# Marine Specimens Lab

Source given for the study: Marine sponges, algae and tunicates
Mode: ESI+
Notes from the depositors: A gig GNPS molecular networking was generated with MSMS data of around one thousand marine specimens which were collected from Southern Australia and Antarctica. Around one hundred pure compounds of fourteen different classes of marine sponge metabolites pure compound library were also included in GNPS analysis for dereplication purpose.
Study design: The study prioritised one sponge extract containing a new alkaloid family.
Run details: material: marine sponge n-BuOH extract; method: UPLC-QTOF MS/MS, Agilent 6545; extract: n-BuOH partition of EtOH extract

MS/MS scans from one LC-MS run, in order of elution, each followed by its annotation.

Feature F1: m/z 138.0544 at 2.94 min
79.041: 100
65.037: 73
93.056: 73
52.030: 58
94.065: 46 = C6H8N+ (loss of CO2)
55.933: 46
78.037: 31
92.048: 31 = C6H6N+ (loss of CH2O2)
67.053: 30 = C5H7+ (loss of C2HNO2)
53.038: 29 = C4H5+ (loss of C3H3NO2)
100.889: 24
56.047: 20
91.039: 18
81.936: 18
66.045: 18
77.037: 16 = C6H5+ (loss of CH3NO2)
51.023: 14 = C4H3+ (loss of C3H5NO2)
68.055: 14
121.089: 12
80.049: 11 = C5H6N+ (loss of C2H2O2)
52.947: 10
106.027: 10 = C6H4NO+ (loss of CH4O)
-> Composition C7H8NO2+; not identified further. Likely class: Pyridines and derivatives.

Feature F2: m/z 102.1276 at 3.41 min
58.066: 100 = C3H8N+ (loss of C3H8)
51.025: 47
77.039: 17
59.068: 16
78.047: 5
-> Likely formula C6H15N ([M+H]+, ion C6H16N+). Likely class: Organonitrogen compounds.
Ranked candidates for C6H15N [M+H]+: Triethylamine, CCN(CC)CC (0.30); 1,3-Dimethylbutylamine, CC(C)CC(C)N (0.11); N,N-dimethylbutylamine, CCCCN(C)C (0.08); hexylamine, CCCCCCN (0.07); other (0.44)

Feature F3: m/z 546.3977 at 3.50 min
89.060: 100
121.065: 51 = C8H9O+
57.070: 51 = C4H9+
85.102: 41 = C6H13+
71.086: 35 = C5H11+
165.089: 34
133.084: 31
247.204: 24 = C17H27O+
147.080: 18 = C10H11O+
248.209: 16
90.063: 13
87.042: 10
159.118: 9 = C12H15+
149.099: 8
109.097: 7
166.093: 7
55.057: 7
73.063: 6 = C4H9O+
104.105: 6
119.052: 6
122.070: 6
69.069: 5 = C5H9+
-> Composition C29H56NO8+; not identified further.

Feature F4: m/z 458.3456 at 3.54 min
121.064: 100 = C8H9O+
89.059: 82
57.069: 68 = C4H9+
88.040: 63
71.085: 58 = C5H11+
85.101: 48 = C6H13+
93.068: 20 = C7H9+
122.063: 16
86.095: 15
247.204: 15 = C17H27O+
83.048: 13 = C5H7O+
133.082: 11
91.053: 11 = C7H7+
107.045: 10
147.083: 10
107.088: 9
133.098: 8
144.103: 8
59.072: 7
52.032: 7
132.100: 7
87.042: 7
-> Composition C25H48NO6+; not identified further.

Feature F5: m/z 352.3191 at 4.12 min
81.071: 100 = C6H9+
67.055: 71 = C5H7+
69.071: 53 = C5H9+
95.086: 49 = C7H11+
55.018: 44 = C3H3O+
55.055: 42 = C4H7+
71.086: 36 = C5H11+
93.070: 29 = C7H9+
83.085: 28 = C6H11+
83.050: 27 = C5H7O+
57.070: 26 = C4H9+
57.034: 19 = C3H5O+
79.053: 15 = C6H7+
109.101: 13 = C8H13+
135.119: 13
131.089: 12
240.276: 11
84.082: 10 = C5H10N+
82.072: 9
72.087: 8
97.066: 8 = C6H9O+
70.072: 8
-> Composition C22H42NO2+; not identified further.

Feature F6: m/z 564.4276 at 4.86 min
120.995: 100 = C3H5O3S+
102.986: 29 = C3H3O2S+
57.070: 28 = C4H9+
85.101: 11 = C6H13+
71.085: 11 = C5H11+
310.309: 11 = C20H40NO+
282.278: 10 = C18H36NO+
122.993: 7 = C2H3O6+
73.028: 5 = C3H5O2+
55.018: 4
193.014: 3
-> Likely formula C30H58O6S ([M+NH4]+, ion C30H62NO6S+).
Ranked candidates for C30H58O6S [M+NH4]+: Propanoic acid, 3,3'-sulfonylbis-, didodecyl ester, CCCCCCCCCCCCOC(=O)CCS(=O)(=O)CCC(=O)OCCCCCCCCCCCC (0.17); CCCCCCCCCCC(C)OC(=O)CCS(=O)(=O)CCC(=O)OC(C)CCCCCCCCCC (in silico) (0.03); other (0.80)

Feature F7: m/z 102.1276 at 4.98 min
58.065: 100 = C3H8N+ (loss of C3H8)
59.069: 27
77.014: 18
58.047: 16
77.042: 11
-> Likely formula C6H15N ([M+H]+, ion C6H16N+). Likely class: Organonitrogen compounds.
Ranked candidates for C6H15N [M+H]+: Triethylamine, CCN(CC)CC (0.43); hexylamine, CCCCCCN (0.09); N,N-dimethylbutylamine, CCCCN(C)C (0.07); other (0.41)

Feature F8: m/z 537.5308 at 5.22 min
282.279: 100 = C18H36NO+
283.283: 21
281.294: 18 = C18H37N2+
57.070: 6 = C4H9+
71.086: 4
61.076: 4
133.086: 3
-> Composition C34H69N2O2+; not identified further.

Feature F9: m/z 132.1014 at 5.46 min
58.065: 100 = C3H8N+ (loss of C3H6O2)
62.929: 31
64.926: 14
60.080: 12 = C3H10N+ (loss of C3H4O2)
73.027: 10 = C3H5O2+ (loss of C3H9N)
86.097: 8 = C5H12N+ (loss of CH2O2)
105.070: 7
77.036: 6
100.936: 5
66.044: 3
-> Composition C6H14NO2+; not identified further.
Ranked candidates: Beta-alanine betaine, C[N+](C)(C)CCC(=O)[O-] as [M]+ (0.26); Alanine betaine, CC(C(=O)[O-])[N+](C)(C)C as [M+H]+ (0.06); (3-hydroxy-2-oxopropyl)-trimethylazanium, C[N+](C)(C)CC(=O)CO as [M]+ (0.06); (2-methoxy-2-oxoethyl)-trimethylazanium, COC(=O)C[N+](C)(C)C as [M]+ (0.04); other (0.58)

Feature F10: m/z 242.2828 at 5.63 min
57.071: 100 = C4H9+
74.098: 31 = C4H12N+
71.089: 19
177.145: 16
156.090: 14
75.099: 14
58.069: 11
69.034: 11
122.086: 11
93.068: 10
134.097: 9
201.075: 8
120.077: 8
-> Composition C16H36N+; not identified further. Likely class: Organonitrogen compounds.
